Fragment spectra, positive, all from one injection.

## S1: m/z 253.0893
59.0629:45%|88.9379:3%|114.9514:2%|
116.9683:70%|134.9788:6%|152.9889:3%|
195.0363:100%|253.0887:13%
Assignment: No confident match or formula. RT = 8.7 min

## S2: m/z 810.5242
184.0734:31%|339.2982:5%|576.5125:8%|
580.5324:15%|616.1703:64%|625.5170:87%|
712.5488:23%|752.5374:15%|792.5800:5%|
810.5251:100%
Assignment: Level 3: PS 38:5 | C44H76NO10P | [M+H]+. RT = 5.6 min.
Fragment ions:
- 810.5251 = C44H77NO10P+ precursor
- 752.5374 = C43H77O8P+•
- 580.5324 = C36H70NO4+

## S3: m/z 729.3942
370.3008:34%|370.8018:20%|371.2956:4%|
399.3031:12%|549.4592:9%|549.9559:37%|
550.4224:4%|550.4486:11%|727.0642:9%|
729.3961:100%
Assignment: No annotation. RT = 3.7 min

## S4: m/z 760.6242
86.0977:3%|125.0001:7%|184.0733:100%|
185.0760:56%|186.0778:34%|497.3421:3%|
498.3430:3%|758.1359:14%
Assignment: ether phosphatidylcholine; PC O-35:1; C43H86NO7P; [M+H]+. Sum composition; the individual chains are not resolved. RT = 6.4 min.
Fragment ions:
- 184.0733 = C5H15NO4P+
- 125.0001 = C2H6O4P+

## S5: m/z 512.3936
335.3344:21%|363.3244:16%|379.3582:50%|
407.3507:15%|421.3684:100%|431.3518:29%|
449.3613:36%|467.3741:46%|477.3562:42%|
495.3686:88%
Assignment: Likely formula C29H50O6 ([M+NH4]+, ion C29H54NO6+). RT = 3.9 min.
Fragment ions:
- 495.3686 = C29H51O6+
- 477.3562 = C29H49O5+
- 467.3741 = C28H51O5+
- 449.3613 = C28H49O4+
- 431.3518 = C28H47O3+
- 421.3684 = C27H49O3+
- 407.3507 = C26H47O3+
- 379.3582 = C25H47O2+
- 363.3244 = C24H43O2+

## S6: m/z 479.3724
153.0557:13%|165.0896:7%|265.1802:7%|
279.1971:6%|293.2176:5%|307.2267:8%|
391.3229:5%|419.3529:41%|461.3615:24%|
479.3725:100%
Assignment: Likely formula C29H50O5 ([M+H]+, ion C29H51O5+). RT = 4.3 min.
Fragment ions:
- 479.3725 = C29H51O5+ precursor
- 461.3615 = C29H49O4+
- 419.3529 = C27H47O3+
- 391.3229 = C25H43O3+
- 307.2267 = C19H31O3+
- 279.1971 = C17H27O3+
- 265.1802 = C16H25O3+
- 153.0557 = C8H9O3+

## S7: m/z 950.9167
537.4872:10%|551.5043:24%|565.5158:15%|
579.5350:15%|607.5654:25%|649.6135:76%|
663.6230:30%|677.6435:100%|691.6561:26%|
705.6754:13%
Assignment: Tentative composition C60H120NO6+. RT = 11.7 min.
Fragment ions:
- 705.6754 = C46H89O4+
- 677.6435 = C44H85O4+
- 649.6135 = C42H81O4+
- 607.5654 = C39H75O4+
- 579.5350 = C37H71O4+
- 551.5043 = C35H67O4+
- 537.4872 = C34H65O4+

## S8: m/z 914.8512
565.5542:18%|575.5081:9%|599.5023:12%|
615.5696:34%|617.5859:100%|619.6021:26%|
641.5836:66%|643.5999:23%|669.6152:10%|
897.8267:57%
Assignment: Likely formula C59H108O5 ([M+NH4]+, ion C59H112NO5+). RT = 11.1 min.
Fragment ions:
- 897.8267 = C59H109O5+
- 669.6152 = C45H81O3+
- 643.5999 = C43H79O3+
- 619.6021 = C41H79O3+
- 617.5859 = C41H77O3+
- 615.5696 = C41H75O3+
- 565.5542 = C37H73O3+

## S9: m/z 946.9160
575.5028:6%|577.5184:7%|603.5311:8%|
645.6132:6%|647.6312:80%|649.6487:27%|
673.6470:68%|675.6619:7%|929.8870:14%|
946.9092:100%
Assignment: Ion C61H120NO5+; neutral C61H116O5, RDBE 4; structure open. RT = 11.9 min.
Fragment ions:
- 946.9092 = C61H120NO5+ precursor
- 929.8870 = C61H117O5+
- 675.6619 = C45H87O3+
- 673.6470 = C45H85O3+
- 649.6487 = C43H85O3+
- 647.6312 = C43H83O3+
- 577.5184 = C37H69O4+

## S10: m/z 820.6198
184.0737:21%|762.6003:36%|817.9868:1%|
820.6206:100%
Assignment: Level 3: PC O-40:6 | C48H86NO7P | [M+H]+. RT = 7.3 min.
Fragment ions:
- 820.6206 = C48H87NO7P+ precursor
- 184.0737 = C5H15NO4P+

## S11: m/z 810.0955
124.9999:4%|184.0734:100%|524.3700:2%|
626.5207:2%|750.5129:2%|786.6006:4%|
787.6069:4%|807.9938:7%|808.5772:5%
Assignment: Unassigned. RT = 7.1 min

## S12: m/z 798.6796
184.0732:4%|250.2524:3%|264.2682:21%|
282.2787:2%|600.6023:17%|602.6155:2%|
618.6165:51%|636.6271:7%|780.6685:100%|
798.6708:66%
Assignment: [M+H]+ of C47H91NO8. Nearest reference: HexCer 18:1;O2/23:0; the fit is partial. RT = 8.2 min.
Fragment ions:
- 780.6685 = C47H90NO7+
- 618.6165 = C41H80NO2+
- 282.2787 = C18H36NO+
- 264.2682 = C18H34N+
- 250.2524 = C17H32N+

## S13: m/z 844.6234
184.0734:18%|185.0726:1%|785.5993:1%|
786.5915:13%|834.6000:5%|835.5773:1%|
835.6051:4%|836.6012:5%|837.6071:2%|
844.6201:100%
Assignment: ether phosphatidylcholine; PC O-42:8; C50H86NO7P; [M+H]+. RT = 6.9 min.
Fragment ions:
- 844.6201 = C50H87NO7P+ precursor
- 786.5915 = C48H83O6P+•
- 184.0734 = C5H15NO4P+

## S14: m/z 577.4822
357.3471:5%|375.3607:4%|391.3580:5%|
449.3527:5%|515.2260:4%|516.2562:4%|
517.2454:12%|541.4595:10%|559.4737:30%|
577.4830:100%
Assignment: The ion is C36H65O5+. RT = 2.6 min.
Fragment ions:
- 577.4830 = C36H65O5+ precursor
- 559.4737 = C36H63O4+
- 541.4595 = C36H61O3+
- 391.3580 = C26H47O2+
- 375.3607 = C26H47O+

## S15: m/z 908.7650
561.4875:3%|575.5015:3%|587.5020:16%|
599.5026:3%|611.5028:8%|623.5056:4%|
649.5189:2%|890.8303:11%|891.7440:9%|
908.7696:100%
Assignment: Level 3: TG 55:7 | C58H98O6 | [M+NH4]+. Only the total of carbons and double bonds is known. RT = 10.1 min.
Fragment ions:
- 908.7696 = C58H102NO6+ precursor
- 891.7440 = C58H99O6+
- 649.5189 = C43H69O4+
- 623.5056 = C41H67O4+
- 611.5028 = C40H67O4+
- 599.5026 = C39H67O4+
- 587.5020 = C38H67O4+
- 575.5015 = C37H67O4+
- 561.4875 = C36H65O4+

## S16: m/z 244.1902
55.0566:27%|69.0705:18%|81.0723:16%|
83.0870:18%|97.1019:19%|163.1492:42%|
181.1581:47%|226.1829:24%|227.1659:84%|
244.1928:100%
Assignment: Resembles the [M+H]+ spectrum of Brassylic acid (O=C(O)CCCCCCCCCCCC(=O)O, m/z 245.1747); the precursor differs by +HN -O. Formula C13H25NO3, [M+H]+. The formula is firmer than the structure. RT = 3.4 min.
Fragment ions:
- 244.1928 = C13H26NO3+ precursor
- 227.1659 = C13H23O3+
- 181.1581 = C12H21O+
- 163.1492 = C12H19+
- 97.1019 = C7H13+
- 69.0705 = C5H9+

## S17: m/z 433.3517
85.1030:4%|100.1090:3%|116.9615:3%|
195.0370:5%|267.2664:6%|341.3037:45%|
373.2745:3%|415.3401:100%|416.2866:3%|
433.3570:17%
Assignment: The ion is C24H49O6+. This ion alone may not settle the call. RT = 3.4 min.
Fragment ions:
- 433.3570 = C24H49O6+ precursor
- 415.3401 = C24H47O5+
- 341.3037 = C21H41O3+

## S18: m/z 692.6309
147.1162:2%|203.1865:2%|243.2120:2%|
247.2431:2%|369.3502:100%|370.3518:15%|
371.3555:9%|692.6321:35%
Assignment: Fragments are those of a cholesteryl ester. Mass fits CE 20:3, C47H78O2, as [M+NH4]+. Double-bond position and branching are not determined. RT = 11.2 min.
Fragment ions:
- 692.6321 = C47H82NO2+ precursor
- 369.3502 = C27H45+

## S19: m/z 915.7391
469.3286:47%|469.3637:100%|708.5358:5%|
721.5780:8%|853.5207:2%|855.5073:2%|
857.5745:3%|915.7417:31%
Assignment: The ion is C58H100NaO6+. This ion alone may not settle the call. RT = 5.7 min.
Fragment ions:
- 915.7417 = C58H100NaO6+ precursor
- 469.3637 = C29H50NaO3+
- 469.3286 = C28H46NaO4+

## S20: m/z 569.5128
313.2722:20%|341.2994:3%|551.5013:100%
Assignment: Tentative composition C35H69O5+. RT = 8.0 min.
Fragment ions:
- 551.5013 = C35H67O4+

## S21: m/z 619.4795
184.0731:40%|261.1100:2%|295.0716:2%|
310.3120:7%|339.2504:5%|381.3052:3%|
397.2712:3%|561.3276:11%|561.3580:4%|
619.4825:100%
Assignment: sphingomyelin; SM 28:1;O2; C33H67N2O6P; [M+H]+. Sum composition; the individual chains are not resolved. RT = 3.7 min.
Fragment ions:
- 619.4825 = C33H68N2O6P+ precursor
- 397.2712 = C19H42O6P+
- 310.3120 = C20H40NO+
- 184.0731 = C5H15NO4P+

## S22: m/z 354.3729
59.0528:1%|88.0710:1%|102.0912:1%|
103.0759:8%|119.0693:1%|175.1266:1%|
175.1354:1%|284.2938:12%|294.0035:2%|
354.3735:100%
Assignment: Likely formula C23H47NO ([M+H]+, ion C23H48NO+). RT = 5.2 min.
Chance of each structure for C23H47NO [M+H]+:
- CCCCCCCCCCCCCCCCCC(=O)NCC(C)CC (in silico) 6%
- N-(3-methylbutyl)octadecanamide, CCCCCCCCCCCCCCCCCC(=O)NCCC(C)C 5%
- none of these 89%
Fragment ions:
- 354.3735 = C23H48NO+ precursor
- 284.2938 = C18H38NO+
- 102.0912 = C5H12NO+

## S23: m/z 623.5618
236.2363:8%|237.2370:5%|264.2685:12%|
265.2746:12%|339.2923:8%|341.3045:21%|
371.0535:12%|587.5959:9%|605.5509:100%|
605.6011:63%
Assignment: Likely formula C39H74O5 ([M+H]+, ion C39H75O5+). RT = 8.7 min.
Fragment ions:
- 605.5509 = C39H73O4+
- 341.3045 = C21H41O3+

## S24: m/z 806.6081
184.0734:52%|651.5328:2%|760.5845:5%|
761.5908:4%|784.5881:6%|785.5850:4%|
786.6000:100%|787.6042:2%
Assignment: The ion is best explained as C47H85NO7P+. RT = 7.0 min.
Fragment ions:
- 184.0734 = C5H15NO4P+

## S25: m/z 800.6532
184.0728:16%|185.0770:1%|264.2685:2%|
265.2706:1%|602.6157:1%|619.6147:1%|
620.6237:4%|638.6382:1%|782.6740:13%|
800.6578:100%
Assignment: [M+H]+ of PC O-38:2, C46H90NO7P (rule-based lipid annotation). Only the total of carbons and double bonds is known. RT = 8.2 min.
Fragment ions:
- 800.6578 = C46H91NO7P+ precursor
- 264.2685 = C18H34N+
- 184.0728 = C5H15NO4P+

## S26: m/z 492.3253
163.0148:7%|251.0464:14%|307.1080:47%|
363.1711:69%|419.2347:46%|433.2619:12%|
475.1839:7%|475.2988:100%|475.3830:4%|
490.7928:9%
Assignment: Likely formula C28H43O4P ([M+NH4]+, ion C28H47NO4P+). RT = 2.6 min.
Chance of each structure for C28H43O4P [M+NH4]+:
- bis(2,4-ditert-butylphenyl) hydrogen phosphate, CC(C)(C)c1ccc(OP(=O)(O)Oc2ccc(C(C)(C)C)cc2C(C)(C)C)c(C(C)(C)C)c1 42%
- none of these 58%
Fragment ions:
- 475.2988 = C28H44O4P+
- 419.2347 = C24H36O4P+
- 363.1711 = C20H28O4P+
- 307.1080 = C16H20O4P+
- 251.0464 = C12H12O4P+
- 163.0148 = C5H8O4P+

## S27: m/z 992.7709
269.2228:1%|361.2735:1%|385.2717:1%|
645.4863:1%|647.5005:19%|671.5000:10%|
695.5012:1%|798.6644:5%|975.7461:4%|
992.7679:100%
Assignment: The ion is C65H102NO6+. Likely class: Glycerolipids. RT = 9.9 min.
Fragment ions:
- 992.7679 = C65H102NO6+ precursor
- 975.7461 = C65H99O6+
- 798.6644 = C50H88NO6+
- 695.5012 = C47H67O4+
- 647.5005 = C43H67O4+
- 645.4863 = C43H65O4+
- 361.2735 = C23H37O3+

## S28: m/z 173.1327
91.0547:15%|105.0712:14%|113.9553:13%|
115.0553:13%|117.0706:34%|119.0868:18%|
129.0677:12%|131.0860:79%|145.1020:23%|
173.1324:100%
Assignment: The ion is C13H17+. RT = 3.1 min.
Fragment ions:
- 173.1324 = C13H17+ precursor
- 145.1020 = C11H13+
- 131.0860 = C10H11+
- 117.0706 = C9H9+
- 115.0553 = C9H7+
- 91.0547 = C7H7+

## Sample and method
Species: Homo sapiens
Sample: clinical group: bipolar disorder (type I); method: positive mode QTOF; material: fasted plasma
Data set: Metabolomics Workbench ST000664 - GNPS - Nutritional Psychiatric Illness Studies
